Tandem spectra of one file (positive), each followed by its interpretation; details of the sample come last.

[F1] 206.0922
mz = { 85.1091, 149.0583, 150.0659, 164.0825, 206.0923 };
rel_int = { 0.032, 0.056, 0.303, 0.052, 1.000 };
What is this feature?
Ion C10H12N3O2+, likely [M+H]+ of C10H11N3O2; structure open. tR 41 s.

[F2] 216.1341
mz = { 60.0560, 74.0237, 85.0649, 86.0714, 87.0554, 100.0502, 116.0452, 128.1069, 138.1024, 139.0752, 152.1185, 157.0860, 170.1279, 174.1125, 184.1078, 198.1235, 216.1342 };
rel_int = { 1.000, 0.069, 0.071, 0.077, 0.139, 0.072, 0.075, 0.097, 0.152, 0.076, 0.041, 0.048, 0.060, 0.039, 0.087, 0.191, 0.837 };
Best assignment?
Ion C9H18N3O3+, likely [M+H]+ of C9H17N3O3; structure open. Likely class: Carboxylic acids and derivatives. tR 51 s.

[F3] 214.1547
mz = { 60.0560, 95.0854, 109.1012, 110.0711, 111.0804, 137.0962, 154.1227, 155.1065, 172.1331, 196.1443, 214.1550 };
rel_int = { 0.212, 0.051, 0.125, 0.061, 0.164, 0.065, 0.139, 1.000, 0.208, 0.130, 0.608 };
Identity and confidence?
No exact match. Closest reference: 4-guanidinobutanoic acid, NC(N)=NCCCC(=O)O ([M+H]+ 146.0924), shifted by +68.0626 (+C5H8). Formula C10H19N3O2, [M+H]+. The formula is firmer than the structure. tR 57 s.

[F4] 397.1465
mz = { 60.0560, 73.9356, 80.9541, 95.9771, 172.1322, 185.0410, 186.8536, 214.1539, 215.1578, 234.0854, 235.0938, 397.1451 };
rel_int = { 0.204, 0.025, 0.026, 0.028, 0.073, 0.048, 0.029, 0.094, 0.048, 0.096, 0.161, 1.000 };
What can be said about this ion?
Ion C17H26NaO9+, likely [M+Na]+ of C17H26O9; structure open. tR 128 s.
Ranked candidates for C17H26O9 [M+Na]+: Dihydrosyringin, COc1cc(CCCO)cc(OC)c1OC1OC(CO)C(O)C(O)C1O: 0.10 | something else: 0.90

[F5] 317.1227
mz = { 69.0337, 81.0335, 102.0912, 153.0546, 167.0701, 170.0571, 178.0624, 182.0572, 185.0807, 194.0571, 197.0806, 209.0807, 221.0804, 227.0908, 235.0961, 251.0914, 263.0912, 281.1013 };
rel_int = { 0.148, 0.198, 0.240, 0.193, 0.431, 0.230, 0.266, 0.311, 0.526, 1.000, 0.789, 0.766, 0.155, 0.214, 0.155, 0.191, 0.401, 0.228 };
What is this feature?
Ion C14H21O8+, likely [M+H]+ of C14H20O8; structure open. tR 133 s.

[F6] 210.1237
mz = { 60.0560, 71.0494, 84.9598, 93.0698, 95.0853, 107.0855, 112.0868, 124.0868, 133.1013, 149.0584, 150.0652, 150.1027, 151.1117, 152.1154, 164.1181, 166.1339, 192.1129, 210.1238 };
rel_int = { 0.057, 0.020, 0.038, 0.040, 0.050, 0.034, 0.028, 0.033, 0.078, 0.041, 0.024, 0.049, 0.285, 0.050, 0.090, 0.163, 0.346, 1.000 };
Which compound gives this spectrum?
The ion is C10H16N3O2+. tR 149 s.

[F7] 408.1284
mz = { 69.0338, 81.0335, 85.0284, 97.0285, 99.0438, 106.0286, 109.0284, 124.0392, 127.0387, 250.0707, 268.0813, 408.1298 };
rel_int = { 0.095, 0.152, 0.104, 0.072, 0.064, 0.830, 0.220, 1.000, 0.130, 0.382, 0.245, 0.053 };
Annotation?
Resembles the [M+H]+ spectrum of Poliothrysoside (O=C(OCC1OC(Oc2ccc(O)cc2CO)C(O)C(O)C1O)c1ccccc1, m/z 407.1337); the precursor differs by +N -CH. Ion C19H22NO9+, neutral C19H21NO9. The scaffold is a hypothesis. tR 150 s.

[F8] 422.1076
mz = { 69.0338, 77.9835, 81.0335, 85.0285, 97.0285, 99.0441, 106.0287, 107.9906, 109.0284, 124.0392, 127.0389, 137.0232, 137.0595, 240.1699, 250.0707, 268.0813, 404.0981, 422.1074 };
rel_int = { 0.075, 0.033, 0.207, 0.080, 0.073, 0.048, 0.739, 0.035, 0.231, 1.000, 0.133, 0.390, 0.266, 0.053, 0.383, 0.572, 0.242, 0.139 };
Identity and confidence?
The ion is C19H20NO10+. tR 156 s.

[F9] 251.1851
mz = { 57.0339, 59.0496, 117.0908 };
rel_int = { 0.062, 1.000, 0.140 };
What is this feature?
Ion C12H27O5+, likely [M+H]+ of C12H26O5; structure open. Likely class: Organooxygen compounds. tR 174 s.
Ranked candidates for C12H26O5 [M+H]+: Tetrapropylene glycol, CC(O)COC(C)COC(C)COC(C)CO: 0.48 | CC(O)COCC(C)OC(C)COCC(C)O: 0.05 | 1-[2-[2-(2-hydroxypropoxy)propoxy]propoxy]propan-2-ol, CC(O)COCC(C)OCC(C)OCC(C)O: 0.04 | CC(O)COC(C)COCC(C)OCC(C)O: 0.04 | something else: 0.39

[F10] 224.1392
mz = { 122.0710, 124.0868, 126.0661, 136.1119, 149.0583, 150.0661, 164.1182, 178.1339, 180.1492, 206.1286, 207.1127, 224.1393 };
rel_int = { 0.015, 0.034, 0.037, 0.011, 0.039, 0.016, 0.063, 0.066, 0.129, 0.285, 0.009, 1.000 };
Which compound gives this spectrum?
Ion C11H18N3O2+, likely [M+H]+ of C11H17N3O2; structure open. tR 178 s.

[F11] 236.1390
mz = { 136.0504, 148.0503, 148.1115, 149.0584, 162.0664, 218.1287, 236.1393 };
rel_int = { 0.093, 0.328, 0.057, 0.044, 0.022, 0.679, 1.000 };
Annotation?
The ion is C12H18N3O2+. tR 178 s.

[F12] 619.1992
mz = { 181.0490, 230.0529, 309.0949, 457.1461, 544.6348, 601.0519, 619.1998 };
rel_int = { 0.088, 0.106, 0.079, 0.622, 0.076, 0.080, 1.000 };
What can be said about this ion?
Ion C28H36NaO14+, likely [M+Na]+ of C28H36O14; structure open. tR 180 s.
Ranked candidates for C28H36O14 [M+Na]+: COc1cc(C(=O)C2COC(c3cc(OC)c(OC4OC(CO)C(O)C(O)C4O)c(OC)c3)C2CO)cc(OC)c1O: 0.16 | COc1cc(C=CCO)cc(OC)c1OC(CO)C(=O)c1cc(OC)c(OC2OC(CO)C(O)C(O)C2O)c(OC)c1 (in silico): 0.06 | something else: 0.78

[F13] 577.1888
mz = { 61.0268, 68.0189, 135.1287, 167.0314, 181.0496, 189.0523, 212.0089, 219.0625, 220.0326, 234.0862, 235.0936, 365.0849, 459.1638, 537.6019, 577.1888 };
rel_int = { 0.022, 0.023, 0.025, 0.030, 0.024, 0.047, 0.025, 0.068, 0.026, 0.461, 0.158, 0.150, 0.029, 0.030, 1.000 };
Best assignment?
Ion C26H34NaO13+, likely [M+Na]+ of C26H34O13; structure open. Likely class: Tannins. tR 189 s.
Ranked candidates for C26H34O13 [M+Na]+: COc1cc(C(=O)OCC2OC(Oc3c(OC)cc(CCCO)cc3OC)C(O)C(O)C2O)cc(OC)c1O (in silico): 0.20 | something else: 0.80

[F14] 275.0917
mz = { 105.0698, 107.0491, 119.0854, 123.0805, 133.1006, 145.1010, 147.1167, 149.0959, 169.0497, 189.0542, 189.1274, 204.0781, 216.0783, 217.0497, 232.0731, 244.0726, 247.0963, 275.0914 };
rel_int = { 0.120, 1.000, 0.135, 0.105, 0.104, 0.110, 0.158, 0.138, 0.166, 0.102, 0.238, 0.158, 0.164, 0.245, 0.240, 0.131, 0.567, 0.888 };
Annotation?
The ion is C15H15O5+. tR 206 s.

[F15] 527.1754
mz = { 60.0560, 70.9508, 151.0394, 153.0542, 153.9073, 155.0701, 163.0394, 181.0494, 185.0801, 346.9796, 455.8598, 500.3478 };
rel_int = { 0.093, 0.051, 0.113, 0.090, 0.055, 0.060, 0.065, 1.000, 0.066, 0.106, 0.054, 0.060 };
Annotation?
The ion is C24H31O13+. tR 210 s.
Ranked candidates for C24H30O13 [M+H]+: COc1cc(C(=O)OCC2OC(Oc3cc(OC)c(OC)c(OC)c3)C(O)C(O)C2O)cc(OC)c1O: 0.16 | something else: 0.84

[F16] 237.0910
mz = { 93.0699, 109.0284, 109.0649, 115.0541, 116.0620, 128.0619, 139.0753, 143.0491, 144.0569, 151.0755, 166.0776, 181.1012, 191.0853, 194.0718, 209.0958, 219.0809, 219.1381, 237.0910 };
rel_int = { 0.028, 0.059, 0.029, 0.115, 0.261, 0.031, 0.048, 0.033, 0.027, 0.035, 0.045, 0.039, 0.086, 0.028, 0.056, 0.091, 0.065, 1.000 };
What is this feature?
The ion is C16H13O2+. May be an in-source fragment. tR 218 s.

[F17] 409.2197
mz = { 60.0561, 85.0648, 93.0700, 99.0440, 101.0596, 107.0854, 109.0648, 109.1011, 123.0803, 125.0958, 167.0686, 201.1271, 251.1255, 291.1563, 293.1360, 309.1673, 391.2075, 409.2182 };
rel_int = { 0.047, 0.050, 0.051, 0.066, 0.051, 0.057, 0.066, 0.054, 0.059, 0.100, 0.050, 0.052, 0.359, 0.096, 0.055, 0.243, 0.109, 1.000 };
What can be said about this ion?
Ion C20H34NaO7+, likely [M+Na]+ of C20H34O7; structure open. tR 219 s.
Ranked candidates for C20H34O7 [M+Na]+: oleandolide, CC1CC2(CO2)C(=O)C(C)C(O)C(C)C(C)OC(=O)C(C)C(O)C(C)C1O: 0.12 | CCC1OC(=O)C(C)C(O)C(C)C(O)C(C)=CC(C)C(=O)CC(O)C1(C)O: 0.03 | something else: 0.85

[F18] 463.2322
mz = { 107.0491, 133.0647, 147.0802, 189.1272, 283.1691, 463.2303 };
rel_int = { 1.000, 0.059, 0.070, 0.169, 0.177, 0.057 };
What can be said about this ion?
Level 3: C25H34O8 | [M+H]+ | 2-[1,7-bis(4-hydroxyphenyl)heptan-3-yloxy]-6-(hydroxymethyl)oxane-3,4,5-triol or isomer | OCC1OC(OC(CCCCc2ccc(O)cc2)CCc2ccc(O)cc2)C(O)C(O)C1O. Class: Diarylheptanoids. tR 224 s.

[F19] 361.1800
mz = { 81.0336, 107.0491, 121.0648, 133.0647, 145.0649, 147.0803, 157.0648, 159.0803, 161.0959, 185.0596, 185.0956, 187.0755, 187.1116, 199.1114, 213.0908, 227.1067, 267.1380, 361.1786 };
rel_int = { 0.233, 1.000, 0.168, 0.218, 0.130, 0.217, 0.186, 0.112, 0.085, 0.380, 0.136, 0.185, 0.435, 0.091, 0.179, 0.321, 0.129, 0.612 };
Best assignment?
The ion is best explained as C24H25O3+. tR 231 s.

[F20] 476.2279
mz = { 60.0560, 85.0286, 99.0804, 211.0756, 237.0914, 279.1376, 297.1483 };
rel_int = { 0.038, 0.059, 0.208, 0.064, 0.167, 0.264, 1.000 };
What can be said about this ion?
Ion C25H34NO8+, likely [M+NH4]+ of C25H30O8; structure open. tR 240 s.
Ranked candidates for C25H30O8 [M+NH4]+: O=C1CCCCc2ccc(O)c(c2)-c2cc(ccc2OC2OC(CO)C(O)C(O)C2O)CC1: 0.14 | O=C1CCCCc2ccc(OC3OC(CO)C(O)C(O)C3O)c(c2)Oc2ccc(cc2)CC1: 0.11 | something else: 0.75

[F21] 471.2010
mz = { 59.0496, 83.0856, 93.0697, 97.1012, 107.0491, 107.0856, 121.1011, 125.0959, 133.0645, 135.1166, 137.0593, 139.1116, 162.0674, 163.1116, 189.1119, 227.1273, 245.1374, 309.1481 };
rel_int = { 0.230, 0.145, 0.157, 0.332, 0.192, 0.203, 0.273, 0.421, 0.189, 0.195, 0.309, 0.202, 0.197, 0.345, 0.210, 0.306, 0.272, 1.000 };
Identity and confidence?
Best ion formula, uncertain: C26H31O8+. tR 254 s.

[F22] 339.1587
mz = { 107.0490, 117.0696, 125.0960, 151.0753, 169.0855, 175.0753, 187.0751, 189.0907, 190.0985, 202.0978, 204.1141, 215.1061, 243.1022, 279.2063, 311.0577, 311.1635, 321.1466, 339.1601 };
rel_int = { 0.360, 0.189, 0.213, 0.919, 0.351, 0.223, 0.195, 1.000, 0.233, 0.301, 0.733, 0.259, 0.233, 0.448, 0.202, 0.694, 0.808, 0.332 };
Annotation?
The ion is C21H23O4+. tR 257 s.

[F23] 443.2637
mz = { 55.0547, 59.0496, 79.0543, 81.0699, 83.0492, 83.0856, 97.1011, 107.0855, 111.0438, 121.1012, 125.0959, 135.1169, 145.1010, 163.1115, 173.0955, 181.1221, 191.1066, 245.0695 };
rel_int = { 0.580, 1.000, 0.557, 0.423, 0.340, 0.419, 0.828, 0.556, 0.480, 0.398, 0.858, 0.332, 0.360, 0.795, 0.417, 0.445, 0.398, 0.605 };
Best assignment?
The ion is best explained as C23H39O8+. tR 263 s.

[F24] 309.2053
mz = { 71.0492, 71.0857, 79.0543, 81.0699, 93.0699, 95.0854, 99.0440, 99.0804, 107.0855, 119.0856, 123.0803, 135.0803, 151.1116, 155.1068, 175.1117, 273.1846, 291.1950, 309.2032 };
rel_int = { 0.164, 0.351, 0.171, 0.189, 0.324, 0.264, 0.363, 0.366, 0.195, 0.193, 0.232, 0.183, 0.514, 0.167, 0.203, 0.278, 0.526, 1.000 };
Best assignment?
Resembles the [M+H-H2O]+ spectrum of FA 18:3;O2 (m/z 293.2111); the precursor differs by +O. Ion formula C18H29O4+. Treat the relationship as a lead only. tR 269 s.

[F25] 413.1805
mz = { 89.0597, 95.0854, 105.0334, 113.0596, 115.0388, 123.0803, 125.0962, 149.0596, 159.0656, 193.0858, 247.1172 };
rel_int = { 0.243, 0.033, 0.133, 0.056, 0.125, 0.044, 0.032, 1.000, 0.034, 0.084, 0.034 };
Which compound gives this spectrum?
Ion C20H29O9+, likely [M+H]+ of C20H28O9; structure open. Likely class: Benzene and substituted derivatives. tR 272 s.

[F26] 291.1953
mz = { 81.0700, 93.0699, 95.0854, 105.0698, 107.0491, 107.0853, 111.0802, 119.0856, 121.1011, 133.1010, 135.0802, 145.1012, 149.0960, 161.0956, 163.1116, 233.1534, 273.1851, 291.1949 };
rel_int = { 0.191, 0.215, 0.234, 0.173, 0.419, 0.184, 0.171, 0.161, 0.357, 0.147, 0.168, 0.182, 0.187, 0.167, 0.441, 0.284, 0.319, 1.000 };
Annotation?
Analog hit: FA 18:3;O2 | [M+H-H2O]+ | delta -2.0157 | -H2. Ion formula C18H27O3+. The scaffold is a hypothesis. tR 291 s.

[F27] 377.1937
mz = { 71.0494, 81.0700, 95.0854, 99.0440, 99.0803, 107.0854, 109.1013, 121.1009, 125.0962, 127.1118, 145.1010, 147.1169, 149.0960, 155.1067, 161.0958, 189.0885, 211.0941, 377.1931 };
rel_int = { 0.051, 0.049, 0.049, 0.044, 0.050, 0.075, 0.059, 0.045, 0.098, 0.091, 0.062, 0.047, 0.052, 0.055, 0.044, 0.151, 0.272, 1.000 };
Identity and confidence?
The ion is C19H30NaO6+. This ion alone may not settle the call. tR 299 s.

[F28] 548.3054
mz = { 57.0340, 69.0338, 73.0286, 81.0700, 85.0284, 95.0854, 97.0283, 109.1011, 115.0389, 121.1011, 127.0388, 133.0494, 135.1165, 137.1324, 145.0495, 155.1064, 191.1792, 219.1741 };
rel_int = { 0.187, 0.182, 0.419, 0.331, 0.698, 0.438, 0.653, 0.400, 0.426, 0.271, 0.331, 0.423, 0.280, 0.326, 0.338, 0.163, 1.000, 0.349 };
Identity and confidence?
Ion C26H46NO11+, likely [M+NH4]+ of C26H42O11; structure open. Likely class: Prenol lipids. tR 303 s.

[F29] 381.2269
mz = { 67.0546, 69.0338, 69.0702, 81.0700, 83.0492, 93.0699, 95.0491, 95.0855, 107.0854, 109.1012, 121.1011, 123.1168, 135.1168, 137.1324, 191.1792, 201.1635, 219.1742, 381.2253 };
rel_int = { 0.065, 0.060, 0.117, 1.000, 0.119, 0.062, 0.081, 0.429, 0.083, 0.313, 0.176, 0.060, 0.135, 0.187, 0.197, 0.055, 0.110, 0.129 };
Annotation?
The ion is C21H33O6+. tR 310 s.

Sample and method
Source given for the study: environmental samples
Acquired on: Q Exactive
Run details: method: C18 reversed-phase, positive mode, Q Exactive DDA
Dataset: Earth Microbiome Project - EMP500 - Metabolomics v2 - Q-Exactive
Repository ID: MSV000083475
